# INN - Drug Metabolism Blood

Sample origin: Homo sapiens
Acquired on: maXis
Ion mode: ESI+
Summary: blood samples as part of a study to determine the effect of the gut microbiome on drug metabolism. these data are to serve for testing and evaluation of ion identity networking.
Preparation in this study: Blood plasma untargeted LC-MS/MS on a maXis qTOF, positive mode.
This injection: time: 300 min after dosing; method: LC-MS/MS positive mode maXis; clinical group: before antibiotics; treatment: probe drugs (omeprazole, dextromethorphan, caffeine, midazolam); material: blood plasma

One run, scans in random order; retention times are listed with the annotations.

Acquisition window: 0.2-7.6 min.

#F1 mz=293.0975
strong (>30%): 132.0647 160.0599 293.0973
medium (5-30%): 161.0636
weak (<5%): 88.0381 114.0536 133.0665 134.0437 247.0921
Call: EDTA, C10H16N2O8, [M+H]+, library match (level 2). SMILES C(=O)(O)CN(CCN(CC(=O)O)CC(=O)O)CC(=O)O Isomers are not excluded. It comes off at 0.28 min.
Peak assignments: 293.0973 = C10H17N2O8+ precursor; 247.0921 = C9H15N2O6+; 160.0599 = C6H10NO4+ (piece *CCN(CC(=O)O)CC(=O)O); 134.0437 = C4H8NO4+ (piece *N(CC(=O)O)CC(=O)O); 132.0647 = C5H10NO3+; 114.0536 = C5H8NO2+; 88.0381 = C3H6NO2+

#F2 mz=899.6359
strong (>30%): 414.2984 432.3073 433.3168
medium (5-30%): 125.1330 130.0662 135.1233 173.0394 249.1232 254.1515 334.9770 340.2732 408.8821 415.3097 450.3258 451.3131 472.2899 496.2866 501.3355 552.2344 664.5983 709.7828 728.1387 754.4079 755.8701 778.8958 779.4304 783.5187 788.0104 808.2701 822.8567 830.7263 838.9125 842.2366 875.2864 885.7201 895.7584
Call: Composition C52H87N2O10+; not identified further. (p = 0.97). It comes off at 3.74 min.
Peak assignments: 664.5983 = C45H78NO2+; 501.3355 = C22H49N2O10+; 496.2866 = C26H42NO8+; 472.2899 = C24H42NO8+; 451.3131 = C25H43N2O5+; 432.3073 = C26H42NO4+; 415.3097 = C29H39N2+; 414.2984 = C26H40NO3+; 254.1515 = C17H20NO+; 249.1232 = C13H17N2O3+; 173.0394 = C2H9N2O7+

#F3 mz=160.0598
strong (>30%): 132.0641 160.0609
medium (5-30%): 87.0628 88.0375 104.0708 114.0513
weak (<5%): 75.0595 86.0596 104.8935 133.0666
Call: Composition C6H10NO4+; not identified further. Possibly formed in the source. (p = 0.96). It comes off at 0.34 min.
Peak assignments: 160.0609 = C6H10NO4+ precursor; 132.0641 = C5H10NO3+; 104.0708 = C4H10NO2+

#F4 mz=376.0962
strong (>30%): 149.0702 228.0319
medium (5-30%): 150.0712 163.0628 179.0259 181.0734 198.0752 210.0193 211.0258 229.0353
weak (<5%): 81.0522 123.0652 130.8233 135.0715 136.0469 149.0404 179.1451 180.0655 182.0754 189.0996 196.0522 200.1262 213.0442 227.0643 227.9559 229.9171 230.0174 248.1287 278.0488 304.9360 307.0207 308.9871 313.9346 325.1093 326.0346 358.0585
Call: C17H17N3O5S, [M+H]+, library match (level 2). SMILES C(c1ncc(C(=O)O)c(OC)c1C)S(=O)c1nc2cc(OC)ccc2[nH]1 Isomers are not excluded. It comes off at 2.59 min.
Peak assignments: 228.0319 = C9H10NO4S+ (piece *S(=O)Cc1ncc(C(=O)O)c(OC)c1C); 198.0752 = C9H12NO4+; 181.0734 = C9H11NO3+•; 180.0655 = C9H10NO3+ (piece *Cc1ncc(C(=O)O)c(OC)c1C); 179.0259 = C8H7N2OS+; 149.0702 = C8H9N2O+ (piece *c1nc2cc(OC)ccc2[nH]1)

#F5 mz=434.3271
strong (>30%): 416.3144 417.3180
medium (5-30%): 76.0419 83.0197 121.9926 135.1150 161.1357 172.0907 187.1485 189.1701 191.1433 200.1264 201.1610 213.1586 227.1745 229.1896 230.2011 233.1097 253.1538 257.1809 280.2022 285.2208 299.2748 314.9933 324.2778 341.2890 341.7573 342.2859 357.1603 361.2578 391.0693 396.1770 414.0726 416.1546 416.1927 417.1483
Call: Composition C26H44NO4+; not identified further. (p = 0.99). It comes off at 4.19 min.
Candidates for C26H43NO4 [M+H]+, with the chance of each: Glycolithocholic acid, CC(CCC(=O)NCC(=O)O)C1CCC2C3CCC4CC(O)CCC4(C)C3CCC12C: 26%; none of these: 74%
Peak assignments: 416.3144 = C26H42NO3+; 324.2778 = C24H36+•; 285.2208 = C20H29O+; 200.1264 = C10H18NO3+

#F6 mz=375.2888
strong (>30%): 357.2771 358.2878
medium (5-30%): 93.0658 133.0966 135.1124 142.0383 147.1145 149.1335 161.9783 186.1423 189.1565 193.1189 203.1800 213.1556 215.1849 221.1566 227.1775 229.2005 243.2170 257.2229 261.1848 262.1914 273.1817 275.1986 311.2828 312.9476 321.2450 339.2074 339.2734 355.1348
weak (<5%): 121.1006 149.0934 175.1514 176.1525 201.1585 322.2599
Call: Composition C24H39O3+; not identified further. (p = 1.00). It comes off at 4.11 min.
Peak assignments: 357.2771 = C24H37O2+; 275.1986 = C18H27O2+; 273.1817 = C18H25O2+; 261.1848 = C17H25O2+; 227.1775 = C17H23+; 121.1006 = C9H13+

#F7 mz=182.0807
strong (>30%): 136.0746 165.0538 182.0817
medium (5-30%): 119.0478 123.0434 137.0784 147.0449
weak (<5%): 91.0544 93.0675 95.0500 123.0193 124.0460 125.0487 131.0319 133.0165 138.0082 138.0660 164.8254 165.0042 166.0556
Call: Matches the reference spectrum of Tyrosine. Formula C9H11NO3, ion [M+H]+, structure NC(Cc1ccc(O)cc1)C(=O)O. It comes off at 0.37 min.
Peak assignments: 182.0817 = C9H12NO3+ precursor; 165.0538 = C9H9O3+; 136.0746 = C8H10NO+; 123.0434 = C7H7O2+; 119.0478 = C8H7O+

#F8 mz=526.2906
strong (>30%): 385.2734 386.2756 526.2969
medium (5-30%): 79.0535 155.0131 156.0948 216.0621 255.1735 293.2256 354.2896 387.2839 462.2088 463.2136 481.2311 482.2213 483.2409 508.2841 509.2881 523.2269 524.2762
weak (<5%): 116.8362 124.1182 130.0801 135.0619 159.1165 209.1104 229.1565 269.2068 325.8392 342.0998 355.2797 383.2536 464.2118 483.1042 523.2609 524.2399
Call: Fragments are those of a lysophosphatidylethanolamine. Mass fits LPE 22:6, C27H44NO7P, as [M+H]+. The chain is known only by its carbons and double bonds. It comes off at 4.19 min.
Peak assignments: 481.2311 = C25H38O7P+; 385.2734 = C25H37O3+; 293.2256 = C22H29+; 255.1735 = C18H23O+; 229.1565 = C16H21O+; 216.0621 = C5H15NO6P+; 159.1165 = C12H15+; 79.0535 = C6H7+

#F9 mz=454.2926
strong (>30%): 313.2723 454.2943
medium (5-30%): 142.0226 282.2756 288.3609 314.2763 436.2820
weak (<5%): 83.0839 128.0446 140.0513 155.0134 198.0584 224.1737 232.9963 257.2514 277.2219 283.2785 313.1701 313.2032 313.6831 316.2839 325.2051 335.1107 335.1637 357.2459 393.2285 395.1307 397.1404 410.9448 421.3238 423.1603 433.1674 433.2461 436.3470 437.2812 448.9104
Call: Level 3: LPE 16:0 | C21H44NO7P | [M+H]+. It comes off at 4.31 min.
Peak assignments: 454.2943 = C21H45NO7P+ precursor; 436.2820 = C21H43NO6P+; 313.2723 = C19H37O3+

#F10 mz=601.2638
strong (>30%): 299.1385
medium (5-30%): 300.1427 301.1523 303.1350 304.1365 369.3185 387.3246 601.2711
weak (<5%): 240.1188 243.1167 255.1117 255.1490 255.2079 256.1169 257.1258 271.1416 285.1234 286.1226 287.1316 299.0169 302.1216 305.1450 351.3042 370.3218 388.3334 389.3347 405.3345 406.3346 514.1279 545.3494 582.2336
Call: C33H37N4O7+; most likely C33H36N4O7 as [M+H]+. No structure assigned. (p = 0.92). It comes off at 3.60 min.
Peak assignments: 301.1523 = C17H21N2O3+; 299.1385 = C17H19N2O3+; 285.1234 = C16H17N2O3+
